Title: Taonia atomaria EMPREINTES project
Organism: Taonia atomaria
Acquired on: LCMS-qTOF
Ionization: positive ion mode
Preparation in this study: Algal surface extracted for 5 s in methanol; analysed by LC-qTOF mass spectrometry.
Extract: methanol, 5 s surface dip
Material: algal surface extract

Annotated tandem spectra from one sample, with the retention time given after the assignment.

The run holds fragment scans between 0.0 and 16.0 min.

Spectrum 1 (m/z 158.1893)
55.018	8
58.065	71	C3H8N+ (loss of C7H16)
59.050	2
59.069	2
67.055	2
81.070	6
83.085	2
85.065	12
95.086	1
99.044	35
100.048	2
100.113	5	C6H14N+ (loss of C4H10)
102.128	44	C6H16N+ (loss of C4H8)
103.130	2
123.117	9
140.143	1
158.190	100	C10H24N+ precursor
The ion is C10H24N+. It comes off at 12.4 min.
Possible structures (probability): dibutyl(dimethyl)azanium, CCCC[N+](C)(C)CCCC as [M]+, p=0.30; N-butyl-N-ethylbutan-1-amine, CCCCN(CC)CCCC as [M+H]+, p=0.05; other, p=0.65

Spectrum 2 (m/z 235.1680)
57.070	85	C4H9+ (loss of C11H14O2)
75.044	6	C3H7O2+ (loss of C12H16)
121.065	5	C8H9O+ (loss of C7H14O)
123.044	5	C7H7O2+ (loss of C8H16)
163.075	100	C10H11O2+ (loss of C5H12)
164.079	11
168.974	5
173.102	11
177.091	41	C11H13O2+ (loss of C4H10)
178.096	6
179.107	75	C11H15O2+ (loss of C4H8)
180.110	6
182.107	14
184.970	6
191.111	5
195.101	21
212.965	6
235.170	85	C15H23O2+ precursor
Ion C15H23O2+, likely [M+H]+ of C15H22O2; structure open. It comes off at 8.8 min.
Possible structures for C15H22O2 [M+H]+ (probability): 3,5-Ditert-butyl-4-hydroxybenzaldehyde, CC(C)(C)c1cc(C=O)cc(C(C)(C)C)c1O, p=0.14; 3,5-Di-tert-butylsalicylaldehyde, CC(C)(C)c1cc(C=O)c(O)c(C(C)(C)C)c1, p=0.11; 3,5-Di-tert-butylbenzoic acid, CC(C)(C)c1cc(C(=O)O)cc(C(C)(C)C)c1, p=0.08; other, p=0.67

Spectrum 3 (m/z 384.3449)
55.055	30	C4H7+
57.070	49	C4H9+
69.070	55	C5H9+
71.086	31	C5H11+
81.070	42	C6H9+
83.086	80	C6H11+
95.086	55	C7H11+
97.101	83	C7H13+
100.076	33	C5H10NO+
109.101	28	C8H13+
111.117	34	C8H15+
114.091	36	C6H12NO+
135.117	31	C10H15+
149.133	26	C11H17+
303.305	46	C22H39+ (loss of CH7NO3)
321.315	48	C22H41O+ (loss of CH5NO2)
338.342	100	C22H44NO+ (loss of CH2O2)
339.345	27
Ion C23H46NO3+, likely [M+H]+ of C23H45NO3; structure open. It comes off at 10.2 min.

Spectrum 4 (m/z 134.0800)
58.065	100	C3H8N+ (loss of C2H4O3)
59.069	3
62.060	6	C2H8NO+ (loss of C3H4O2)
71.029	11
72.081	7	C4H10N+ (loss of CH2O3)
73.028	5	C3H5O2+ (loss of C2H7NO)
74.060	2
80.035	24	CH6NO3+ (loss of C4H6)
81.033	2
83.038	3
89.040	3
92.043	2
94.045	2
100.025	2
116.070	4	C5H10NO2+ (loss of H2O)
117.079	4
118.035	2
134.081	11	C5H12NO3+ precursor
The ion is C5H12NO3+. It comes off at 0.7 min.

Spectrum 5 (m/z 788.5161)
67.054	6	C5H7+
81.070	7	C6H9+
91.054	10	C7H7+
93.070	7	C7H9+
95.085	7	C7H11+
105.070	6	C8H9+
119.085	10	C9H11+
133.100	7	C10H13+
184.073	10	C5H15NO4P+
203.179	26	C15H23+
269.226	14	C20H29+
330.278	16	C22H36NO+
361.273	87	C23H37O3+
362.276	21
647.504	100	C43H67O4+ (loss of C2H8NO4P)
648.505	46
649.510	12
786.623	17
The ion is C45H75NO8P+. It comes off at 11.2 min.

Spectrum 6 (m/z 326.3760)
57.070	1	C4H9+
71.086	1	C5H11+
85.101	1	C6H13+
98.984	7
184.206	1	C12H26N+ (loss of C10H22)
186.222	11	C12H28N+ (loss of C10H20)
187.225	1
268.265	1
304.186	1
326.378	100	C22H48N+ precursor
Didecyl-dimethylammonium, CCCCCCCCCC[N+](C)(C)CCCCCCCCCC or a close isomer (C22H48N, [M]+). It comes off at 9.0 min.
Possible structures for C22H48N [M]+ (probability): Didecyl-dimethylammonium, CCCCCCCCCC[N+](C)(C)CCCCCCCCCC, p=0.96; other, p=0.04

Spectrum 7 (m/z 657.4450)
45.034	2
89.060	4
111.117	3
133.086	5
159.117	3
173.133	100	C13H17+
174.136	15
177.112	3
185.132	8	C14H17+
211.148	2
253.195	5	C19H25+
255.211	37	C19H27+
256.215	9
257.226	14	C19H29+
355.227	2
357.242	36	C23H33O3+
359.258	6	C23H35O3+
360.259	1
Ion C43H61O5+, likely [M+H]+ of C43H60O5; structure open. Class: Prenol lipids. It comes off at 11.4 min.
Possible structures for C43H60O5 [M+H]+ (probability): CC(C)c1ccc2c(c1)CCC1C(C)(OC(=O)CC(O)COC(=O)C3(C)CCCC4(C)c5ccc(C(C)C)cc5CCC34)CCCC21C, p=0.08; CC(C)c1ccc2c(c1)CCC1C(C)(C(=O)OCC(O)COC(=O)C3(C)CCCC4(C)c5ccc(C(C)C)cc5CCC34)CCCC21C (in silico), p=0.07; CC(C)c1ccc2c(c1)CCC1C(C)(C(=O)OCC(CO)OC(=O)C3(C)CCCC4(C)c5ccc(C(C)C)cc5CCC34)CCCC21C (in silico), p=0.05; other, p=0.80

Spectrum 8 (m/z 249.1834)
45.034	8	C2H5O+
57.070	14	C4H9+ (loss of C12H16O2)
71.085	4
84.959	4
117.070	8	C9H9+ (loss of C7H16O2)
118.078	15
133.065	10	C9H9O+ (loss of C7H16O)
145.101	8	C11H13+ (loss of C5H12O2)
150.068	53
151.072	6
160.125	21
161.096	100	C11H13O+ (loss of C5H12O)
162.099	14
174.985	3
184.969	17
186.965	5
204.976	3
209.154	4	C13H21O2+ (loss of C3H4)
Ion C16H25O2+, likely [M+H]+ of C16H24O2; structure open. It comes off at 8.6 min.

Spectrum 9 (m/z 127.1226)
46.066	7	C2H8N+ (loss of C5H7N)
55.017	3
55.055	37	C4H7+ (loss of C3H8N2)
57.070	17	C4H9+ (loss of C3H6N2)
58.082	2
60.045	5
69.070	17	C5H9+ (loss of C2H6N2)
72.081	100	C4H10N+ (loss of C3H5N)
80.050	2
82.064	6	C5H8N+ (loss of C2H7N)
99.092	5	C5H11N2+ (loss of C2H4)
108.081	2
110.097	2
127.123	40	C7H15N2+ precursor
Ion C7H15N2+, likely [M+H]+ of C7H14N2; structure open. It comes off at 11.8 min.

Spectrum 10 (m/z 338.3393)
55.054	46	C4H7+
57.070	100	C4H9+
69.070	78	C5H9+
71.086	49	C5H11+
81.070	53	C6H9+
83.085	100	C6H11+
95.085	51	C7H11+
97.101	65	C7H13+
100.076	25	C5H10NO+
109.102	29	C8H13+
111.117	24	C8H15+
114.091	24	C6H12NO+
121.101	42	C9H13+
123.118	19
135.116	24	C10H15+
149.132	21	C11H17+ (loss of C11H27NO)
299.162	59
301.141	34
Tentative composition C22H44NO+. It comes off at 9.7 min.

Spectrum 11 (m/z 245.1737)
45.034	6	C2H5O+
57.070	51	C4H9+ (loss of C9H16O4)
67.054	3
71.086	4
81.070	4	C6H9+ (loss of C7H16O4)
84.960	7
87.044	100	C4H7O2+ (loss of C9H18O2)
88.048	6
89.059	3
109.101	3
115.039	52	C5H7O3+ (loss of C8H18O)
130.008	4
133.050	27	C5H9O4+ (loss of C8H16)
138.991	6
143.997	6
148.018	6
162.007	5
180.018	7
Ion C13H25O4+, likely [M+H]+ of C13H24O4; structure open. It comes off at 8.7 min.

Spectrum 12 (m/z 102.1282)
46.065	25	C2H8N+ (loss of C4H8)
57.070	57	C4H9+ (loss of C2H7N)
59.061	44
60.082	4	C3H10N+ (loss of C3H6)
72.080	10	C4H10N+ (loss of C2H6)
74.097	33	C4H12N+ (loss of C2H4)
100.112	18
102.128	100	C6H16N+ precursor
Ion C6H16N+, likely [M+H]+ of C6H15N; structure open. It comes off at 13.3 min.
Possible structures for C6H15N [M+H]+ (probability): N,N-dimethylbutylamine, CCCCN(C)C, p=0.39; Triethylamine, CCN(CC)CC, p=0.24; other, p=0.37

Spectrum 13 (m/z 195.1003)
57.070	7	C4H9+ (loss of C7H6O3)
59.049	19	C3H7O+ (loss of C8H8O2)
71.952	27
91.054	7	C7H7+ (loss of C4H8O3)
113.964	11
121.065	20	C8H9O+ (loss of C3H6O2)
125.003	8
129.021	8
131.974	18
135.044	10	C8H7O2+ (loss of C3H8O)
146.029	11
147.031	9
148.027	9
148.999	12
150.014	7
152.046	20
163.075	100	C10H11O2+ (loss of CH4O)
166.029	9
Ion C11H15O3+, likely [M+H]+ of C11H14O3; structure open. It comes off at 8.9 min.

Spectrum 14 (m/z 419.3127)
46.066	2
57.070	36	C4H9+
58.073	1
69.070	2
71.086	59	C5H11+
81.070	1
85.101	30	C6H13+
89.060	3
127.149	2	C9H19+
133.087	1
149.023	100	C8H5O3+
150.026	7
163.148	1
167.034	12	C8H7O4+
171.137	1
378.337	3
417.245	3
417.323	2
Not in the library, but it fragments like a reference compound (CC(CC(=O)OCC=CCO)C1CCC2C3CCC4CC(O)CCC4(C)C3CCC12C) offset by -14.0157 = -CH2. Likely C26H42O4, observed as [M+H]+. Reads as one CH2 fewer (demethylated form or lower homolog). Treat the relationship as a lead only. It comes off at 11.0 min.

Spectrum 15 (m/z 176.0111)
78.997	20
88.981	4
97.008	100
106.992	92
110.008	7
116.976	49	C2HN2O2S+ (loss of C2H5NO)
118.035	7
123.014	9
125.003	86
128.019	7
130.008	7	C3H4N3OS+ (loss of CH2O2)
134.987	4
143.013	6
146.030	15
148.018	16	C3H6N3O2S+ (loss of CO)
151.009	4
152.997	7
176.013	4	C4H6N3O3S+ precursor
Formula only (level 4): C4H5N3O3S, [M+H]+. It comes off at 1.0 min.

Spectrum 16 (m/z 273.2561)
55.054	20	C4H7+
69.070	56	C5H9+
81.070	100	C6H9+ (loss of C14H24)
83.086	25	C6H11+ (loss of C14H22)
93.070	44	C7H9+ (loss of C13H24)
95.086	100	C7H11+ (loss of C13H22)
107.086	50	C8H11+ (loss of C12H22)
109.101	59	C8H13+ (loss of C12H20)
121.101	45	C9H13+ (loss of C11H20)
123.117	34	C9H15+ (loss of C11H18)
133.101	27	C10H13+ (loss of C10H20)
135.117	35	C10H15+ (loss of C10H18)
149.133	37	C11H17+ (loss of C9H16)
161.133	23	C12H17+ (loss of C8H16)
163.148	28	C12H19+ (loss of C8H14)
203.179	18	C15H23+ (loss of C5H10)
217.195	21	C16H25+ (loss of C4H8)
273.258	20	C20H33+ precursor
The ion is C20H33+. It comes off at 9.6 min.

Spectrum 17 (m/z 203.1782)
67.054	20	C5H7+ (loss of C10H16)
69.070	48	C5H9+ (loss of C10H14)
79.054	18	C6H7+ (loss of C9H16)
81.070	76	C6H9+ (loss of C9H14)
91.054	45	C7H7+ (loss of C8H16)
93.070	31	C7H9+ (loss of C8H14)
95.086	44	C7H11+ (loss of C8H12)
105.070	90	C8H9+ (loss of C7H14)
107.086	24	C8H11+ (loss of C7H12)
109.101	30	C8H13+ (loss of C7H10)
119.085	65	C9H11+ (loss of C6H12)
121.101	22	C9H13+ (loss of C6H10)
133.101	41	C10H13+ (loss of C5H10)
145.101	15	C11H13+ (loss of C4H10)
147.117	100	C11H15+ (loss of C4H8)
160.124	27
161.132	40	C12H17+ (loss of C3H6)
203.179	43	C15H23+ precursor
The ion is C15H23+. It comes off at 8.5 min.

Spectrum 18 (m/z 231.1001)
84.959	10
91.054	19	C7H7+ (loss of C7H8O3)
115.054	72	C9H7+ (loss of C5H8O3)
128.062	11
129.070	31	C10H9+ (loss of C4H6O3)
143.086	11	C11H11+ (loss of C3H4O3)
148.056	11
152.062	10
153.069	100	C12H9+ (loss of C2H6O3)
154.074	16
155.085	36	C12H11+ (loss of C2H4O3)
157.061	63
167.083	9
170.072	25
171.080	12	C12H11O+ (loss of C2H4O2)
181.065	59	C13H9O+ (loss of CH6O2)
185.096	26	C13H13O+ (loss of CH2O2)
213.091	9	C14H13O2+ (loss of H2O)
Ion C14H15O3+, likely [M+H]+ of C14H14O3; structure open. It comes off at 7.6 min.
Possible structures for C14H14O3 [M+H]+ (probability): Kawain, COC1=CC(=O)OC(C=Cc2ccccc2)C1, p=0.11; other, p=0.89

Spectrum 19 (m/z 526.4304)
45.034	22	C2H5O+
57.070	2
71.085	4
74.097	7
87.044	4	C4H7O2+
89.060	92
90.063	4
107.071	8	C4H11O3+
133.086	100
158.155	3
177.112	43
217.105	4
227.200	4
239.150	6	C10H23O6+
283.174	8	C12H27O7+
284.179	2
327.201	31	C14H31O8+ (loss of C13H29N)
328.203	5
Ion C27H60NO8+, likely [M+NH4]+ of C27H56O8; structure open. It comes off at 13.1 min.
Possible structures for C27H56O8 [M+NH4]+ (probability): CCCCCCCCCCCCCOCCOCCOCCOCCOCCOCCOCCO, p=0.19; CCCCCCCCCCCC(C)OCCOCCOCCOCCOCCOCCOCCO (in silico), p=0.10; other, p=0.71

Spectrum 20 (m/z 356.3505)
55.055	61	C4H7+
57.070	95	C4H9+
69.070	94	C5H9+
71.086	63	C5H11+
81.070	58	C6H9+
83.085	99	C6H11+
85.101	33	C6H13+
95.086	60	C7H11+
97.101	100	C7H13+
100.076	40	C5H10NO+
109.101	37	C8H13+
111.117	34	C8H15+
114.091	52	C6H12NO+
128.107	32	C7H14NO+
135.117	58	C10H15+
149.132	36	C11H17+
303.305	38	C22H39+ (loss of 2 H2O + NH3)
338.341	44	C22H44NO+ (loss of H2O)
Ion C22H46NO2+, likely [M+H]+ of C22H45NO2; structure open. Class: Fatty Acyls. It comes off at 9.7 min.

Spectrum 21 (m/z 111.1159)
53.039	6	C4H5+ (loss of C4H10)
55.054	72	C4H7+ (loss of C4H8)
67.054	5	C5H7+ (loss of C3H8)
69.070	100	C5H9+ (loss of C3H6)
71.060	18
72.064	2
83.085	3
87.004	4
93.007	2
95.036	2
95.074	4
The ion is C8H15+. It comes off at 7.9 min.

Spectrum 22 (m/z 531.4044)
55.018	3
57.070	31
69.070	6
71.085	21	C5H11+
73.029	24	C3H5O2+
77.006	3	C2H5OS+
85.101	16	C6H13+
90.093	3
97.102	5	C7H13+
99.116	3	C7H15+
105.000	100	C3H5O2S+
111.117	6	C8H15+
113.132	2	C8H17+
123.011	18	C3H7O3S+
177.021	3	C6H9O4S+
273.188	3	C15H29O2S+
345.208	7	C18H33O4S+ (loss of C12H26O)
529.410	3
C30H58O5S, [M+H]+: C(CC)CCCCCCCCCOC(=O)CCSCCC(=O)OCCCCCCC(O)CCCCC or an isomer (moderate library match). Branching and double-bond position are not determined by this spectrum. It comes off at 11.3 min.

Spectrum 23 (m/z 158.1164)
46.065	9	C2H8N+ (loss of C6H8O2)
55.018	13	C3H3O+ (loss of C5H13NO)
57.070	46	C4H9+ (loss of C4H7NO2)
58.065	100	C3H8N+ (loss of C5H8O2)
59.049	2
59.069	3
67.055	3
72.080	2
81.070	6	C6H9+ (loss of C2H7NO2)
85.065	17	C5H9O+ (loss of C3H7NO)
95.085	1
99.044	49	C5H7O2+ (loss of C3H9N)
100.049	2
100.112	7	C6H14N+ (loss of C2H2O2)
102.092	7	C5H12NO+ (loss of C3H4O)
102.128	64	C6H16N+ (loss of C2O2)
103.131	5
123.117	12
The ion is C8H16NO2+. It comes off at 14.6 min.
Possible structures for C8H16NO2 [M]+ (probability): trimethyl(2-prop-2-enoyloxyethyl)azanium, C=CC(=O)OCC[N+](C)(C)C, p=0.13; other, p=0.87

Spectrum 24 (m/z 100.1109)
46.065	24	C2H8N+ (loss of C4H6)
55.054	36	C4H7+ (loss of C2H7N)
58.065	100	C3H8N+ (loss of C3H6)
70.065	19	C4H8N+ (loss of C2H6)
72.081	23	C4H10N+ (loss of C2H4)
74.097	32	C4H12N+ (loss of C2H2)
83.085	14	C6H11+ (loss of NH3)
98.071	3
98.097	15
100.112	75	C6H14N+ precursor
Ion C6H14N+, likely [M+H]+ of C6H13N; structure open. It comes off at 14.2 min.

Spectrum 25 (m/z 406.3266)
45.034	2
57.070	2
89.060	2
95.086	1
133.086	1
149.023	3
195.123	1
245.103	2
247.118	2
250.176	2
263.113	2
279.108	2
315.181	2
333.248	2
360.324	100	C22H43NNaO+ (loss of CH2O2)
361.326	27
362.329	2
406.330	25	C23H45NNaO3+ precursor
The ion is C23H45NNaO3+. Another ion of the same compound would help confirm this. It comes off at 10.2 min.

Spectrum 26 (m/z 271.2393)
57.070	50	C4H9+
69.070	60	C5H9+
81.070	100	C6H9+ (loss of C14H22)
93.070	36	C7H9+ (loss of C13H22)
95.086	97	C7H11+ (loss of C13H20)
107.086	50	C8H11+ (loss of C12H20)
109.101	59	C8H13+ (loss of C12H18)
119.086	50	C9H11+ (loss of C11H20)
121.101	70	C9H13+ (loss of C11H18)
133.101	53	C10H13+ (loss of C10H18)
135.117	46	C10H15+ (loss of C10H16)
147.117	57	C11H15+ (loss of C9H16)
159.117	36	C12H15+ (loss of C8H16)
161.133	54	C12H17+ (loss of C8H14)
167.022	55
201.163	44	C15H21+ (loss of C5H10)
215.179	37	C16H23+ (loss of C4H8)
271.242	62	C20H31+ precursor
The ion is C20H31+. It comes off at 8.3 min.

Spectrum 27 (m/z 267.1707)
55.055	4	C4H7+
57.070	10	C4H9+
81.070	3
91.054	8	C7H7+ (loss of C5H21O4P)
95.086	5	C7H11+ (loss of C5H17O4P)
98.984	100	H4O4P+ (loss of C12H24)
109.101	5	C8H13+ (loss of C4H15O4P)
116.995	9
156.975	3
166.959	12
167.022	3
174.985	5
184.969	53
185.968	4
202.980	10
207.984	10
225.995	10
238.918	4
Ion C12H28O4P+, likely [M+H]+ of C12H27O4P; structure open. Class: Organic phosphoric acids and derivatives. It comes off at 8.5 min.
